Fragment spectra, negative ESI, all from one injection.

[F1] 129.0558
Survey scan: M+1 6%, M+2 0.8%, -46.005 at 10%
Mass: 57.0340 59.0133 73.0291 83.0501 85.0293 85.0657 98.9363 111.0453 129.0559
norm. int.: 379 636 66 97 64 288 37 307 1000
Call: The ion is C6H9O3-. RT = 2219 s

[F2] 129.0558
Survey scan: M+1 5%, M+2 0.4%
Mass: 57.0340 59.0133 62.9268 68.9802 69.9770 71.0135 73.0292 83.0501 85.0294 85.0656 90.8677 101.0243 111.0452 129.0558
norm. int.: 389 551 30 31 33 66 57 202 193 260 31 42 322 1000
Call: The ion is C6H9O3-. RT = 2234 s

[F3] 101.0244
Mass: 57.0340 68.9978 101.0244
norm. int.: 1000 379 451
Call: The ion is C4H5O3-. RT = 2237 s

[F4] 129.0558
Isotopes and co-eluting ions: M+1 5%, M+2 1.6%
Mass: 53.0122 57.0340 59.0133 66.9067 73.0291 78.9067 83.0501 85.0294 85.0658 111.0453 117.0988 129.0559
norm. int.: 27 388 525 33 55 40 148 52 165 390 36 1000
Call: The ion is C6H9O3-. RT = 2249 s

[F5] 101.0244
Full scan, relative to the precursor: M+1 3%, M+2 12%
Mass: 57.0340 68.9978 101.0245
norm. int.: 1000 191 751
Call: The ion is C4H5O3-. RT = 2252 s

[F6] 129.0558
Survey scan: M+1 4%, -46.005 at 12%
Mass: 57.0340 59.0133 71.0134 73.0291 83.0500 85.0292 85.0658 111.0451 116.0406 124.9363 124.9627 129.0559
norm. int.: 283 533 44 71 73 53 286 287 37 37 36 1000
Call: The ion is C6H9O3-. RT = 2257 s

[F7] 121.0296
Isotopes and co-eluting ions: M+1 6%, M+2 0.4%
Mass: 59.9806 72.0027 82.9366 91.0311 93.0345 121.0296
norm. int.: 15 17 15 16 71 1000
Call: C7H5O2-; most likely C7H6O2 as [M-H]-. No structure assigned. RT = 2262 s.
Candidates for C7H6O2 [M-H]-, with the chance of each: 3-Hydroxybenzaldehyde, O=Cc1cccc(O)c1, p=0.30; 2-hydroxy-4-methylidenecyclohexa-2,5-dien-1-one, C=C1C=CC(=O)C(O)=C1, p=0.05; 2-Hydroxybenzaldehyde, O=Cc1ccccc1O, p=0.03; other, p=0.62

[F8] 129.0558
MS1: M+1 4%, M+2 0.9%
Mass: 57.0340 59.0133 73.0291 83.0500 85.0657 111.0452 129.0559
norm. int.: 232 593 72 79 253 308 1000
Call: The ion is C6H9O3-. RT = 2264 s

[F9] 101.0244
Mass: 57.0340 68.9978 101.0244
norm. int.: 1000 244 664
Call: The ion is C4H5O3-. RT = 2267 s

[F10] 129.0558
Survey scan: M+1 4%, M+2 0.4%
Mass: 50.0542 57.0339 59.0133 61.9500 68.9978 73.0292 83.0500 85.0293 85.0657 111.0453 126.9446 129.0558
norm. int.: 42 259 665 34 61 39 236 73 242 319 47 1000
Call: The ion is C6H9O3-. RT = 2280 s

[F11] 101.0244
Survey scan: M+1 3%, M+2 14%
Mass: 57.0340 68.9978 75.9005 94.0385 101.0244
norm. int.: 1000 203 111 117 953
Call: The ion is C4H5O3-. RT = 2280 s

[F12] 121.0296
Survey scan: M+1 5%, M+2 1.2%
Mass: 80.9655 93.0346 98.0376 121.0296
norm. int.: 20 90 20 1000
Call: C7H5O2-; most likely C7H6O2 as [M-H]-. No structure assigned. RT = 2299 s.
Candidates for C7H6O2 [M-H]-, with the chance of each: 3-Hydroxybenzaldehyde, O=Cc1cccc(O)c1, p=0.30; 2-hydroxy-4-methylidenecyclohexa-2,5-dien-1-one, C=C1C=CC(=O)C(O)=C1, p=0.05; 2-Hydroxybenzaldehyde, O=Cc1ccccc1O, p=0.04; other, p=0.61

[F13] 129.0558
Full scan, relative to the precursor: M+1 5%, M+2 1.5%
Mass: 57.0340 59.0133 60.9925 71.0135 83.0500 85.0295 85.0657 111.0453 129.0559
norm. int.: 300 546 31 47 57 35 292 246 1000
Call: The ion is C6H9O3-. RT = 2302 s

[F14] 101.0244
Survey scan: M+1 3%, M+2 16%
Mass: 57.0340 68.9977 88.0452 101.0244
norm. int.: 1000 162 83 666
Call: The ion is C4H5O3-. RT = 2305 s

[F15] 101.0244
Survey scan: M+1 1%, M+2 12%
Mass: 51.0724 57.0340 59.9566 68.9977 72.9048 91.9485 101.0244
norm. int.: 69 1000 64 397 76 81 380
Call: The ion is C4H5O3-. RT = 2315 s

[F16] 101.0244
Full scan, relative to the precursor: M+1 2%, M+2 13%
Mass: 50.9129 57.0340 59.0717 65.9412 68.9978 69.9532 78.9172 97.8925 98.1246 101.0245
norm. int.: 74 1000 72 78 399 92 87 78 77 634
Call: The ion is C4H5O3-. RT = 2325 s

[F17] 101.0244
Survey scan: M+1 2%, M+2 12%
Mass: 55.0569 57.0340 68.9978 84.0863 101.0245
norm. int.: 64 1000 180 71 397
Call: The ion is C4H5O3-. RT = 2335 s

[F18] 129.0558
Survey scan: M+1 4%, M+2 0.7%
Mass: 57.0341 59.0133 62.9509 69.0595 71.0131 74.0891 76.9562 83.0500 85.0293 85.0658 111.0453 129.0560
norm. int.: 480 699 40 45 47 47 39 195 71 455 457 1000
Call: The ion is C6H9O3-. RT = 2340 s

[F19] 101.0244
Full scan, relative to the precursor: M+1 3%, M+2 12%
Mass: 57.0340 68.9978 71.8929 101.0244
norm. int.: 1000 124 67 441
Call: The ion is C4H5O3-. RT = 2342 s

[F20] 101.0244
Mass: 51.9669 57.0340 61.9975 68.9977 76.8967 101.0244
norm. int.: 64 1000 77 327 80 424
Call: The ion is C4H5O3-. RT = 2350 s

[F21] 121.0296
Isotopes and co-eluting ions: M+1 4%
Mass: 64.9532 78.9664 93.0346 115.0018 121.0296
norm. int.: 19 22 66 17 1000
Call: C7H5O2-; most likely C7H6O2 as [M-H]-. No structure assigned. RT = 2352 s.
Candidates for C7H6O2 [M-H]-, with the chance of each: 3-Hydroxybenzaldehyde, O=Cc1cccc(O)c1, p=0.30; 2-hydroxy-4-methylidenecyclohexa-2,5-dien-1-one, C=C1C=CC(=O)C(O)=C1, p=0.05; 2-Hydroxybenzaldehyde, O=Cc1ccccc1O, p=0.03; other, p=0.62

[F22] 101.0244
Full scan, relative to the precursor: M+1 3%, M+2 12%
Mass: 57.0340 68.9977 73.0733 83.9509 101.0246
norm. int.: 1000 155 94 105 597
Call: The ion is C4H5O3-. RT = 2357 s

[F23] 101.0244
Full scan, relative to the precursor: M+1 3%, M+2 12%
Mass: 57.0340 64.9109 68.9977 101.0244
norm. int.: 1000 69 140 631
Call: The ion is C4H5O3-. RT = 2365 s

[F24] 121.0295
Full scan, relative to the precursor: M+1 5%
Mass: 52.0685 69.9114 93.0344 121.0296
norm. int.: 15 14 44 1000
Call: C7H5O2-; most likely C7H6O2 as [M-H]-. No structure assigned. RT = 2367 s.
Candidates for C7H6O2 [M-H]-, with the chance of each: 3-Hydroxybenzaldehyde, O=Cc1cccc(O)c1, p=0.34; 2-Hydroxybenzaldehyde, O=Cc1ccccc1O, p=0.04; other, p=0.62

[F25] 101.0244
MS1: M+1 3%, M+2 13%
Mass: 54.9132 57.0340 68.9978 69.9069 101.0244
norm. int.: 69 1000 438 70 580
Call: The ion is C4H5O3-. RT = 2373 s

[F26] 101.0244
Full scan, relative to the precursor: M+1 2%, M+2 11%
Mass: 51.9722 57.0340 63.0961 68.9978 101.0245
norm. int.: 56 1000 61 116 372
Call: The ion is C4H5O3-. RT = 2385 s

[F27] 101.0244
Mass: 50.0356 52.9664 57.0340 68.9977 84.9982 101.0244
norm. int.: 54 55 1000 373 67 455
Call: The ion is C4H5O3-. RT = 2392 s

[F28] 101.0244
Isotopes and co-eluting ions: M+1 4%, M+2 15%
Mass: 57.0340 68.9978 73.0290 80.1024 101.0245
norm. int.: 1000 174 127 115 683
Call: The ion is C4H5O3-. RT = 2400 s

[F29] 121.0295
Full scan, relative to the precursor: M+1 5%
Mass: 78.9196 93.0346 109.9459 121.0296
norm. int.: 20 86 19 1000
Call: C7H5O2-; most likely C7H6O2 as [M-H]-. No structure assigned. RT = 2404 s.
Candidates for C7H6O2 [M-H]-, with the chance of each: 3-Hydroxybenzaldehyde, O=Cc1cccc(O)c1, p=0.34; 2-hydroxy-4-methylidenecyclohexa-2,5-dien-1-one, C=C1C=CC(=O)C(O)=C1, p=0.04; 2-Hydroxybenzaldehyde, O=Cc1ccccc1O, p=0.04; other, p=0.58

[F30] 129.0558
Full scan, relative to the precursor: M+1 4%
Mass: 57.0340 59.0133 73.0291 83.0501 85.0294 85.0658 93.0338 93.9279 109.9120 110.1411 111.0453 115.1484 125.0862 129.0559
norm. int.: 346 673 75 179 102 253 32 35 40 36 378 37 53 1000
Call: The ion is C6H9O3-. RT = 2407 s

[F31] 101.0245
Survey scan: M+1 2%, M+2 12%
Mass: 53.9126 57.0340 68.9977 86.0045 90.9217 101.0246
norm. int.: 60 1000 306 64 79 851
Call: The ion is C4H5O3-. RT = 2410 s

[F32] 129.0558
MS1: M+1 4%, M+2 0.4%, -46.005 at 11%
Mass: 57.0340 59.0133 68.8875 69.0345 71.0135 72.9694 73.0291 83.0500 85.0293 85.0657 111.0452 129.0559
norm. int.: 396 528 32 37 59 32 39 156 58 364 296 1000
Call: The ion is C6H9O3-. RT = 2415 s

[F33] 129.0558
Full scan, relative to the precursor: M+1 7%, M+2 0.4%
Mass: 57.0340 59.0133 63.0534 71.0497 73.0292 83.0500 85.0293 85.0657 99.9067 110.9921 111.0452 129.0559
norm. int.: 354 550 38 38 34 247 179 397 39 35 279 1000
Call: The ion is C6H9O3-. RT = 2422 s

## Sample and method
Organism or sample type: Mus musculus
Acquired on: Thermo Exactive Plus Orbitrap
Study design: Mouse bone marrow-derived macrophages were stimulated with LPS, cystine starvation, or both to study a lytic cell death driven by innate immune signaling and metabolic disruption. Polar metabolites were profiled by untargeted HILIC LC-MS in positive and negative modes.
Material: bone marrow-derived macrophages
Method: HILIC, negative mode
Genotype: wild type
Time: 9 h
Treatment: medium control (no LPS, complete medium)
Title: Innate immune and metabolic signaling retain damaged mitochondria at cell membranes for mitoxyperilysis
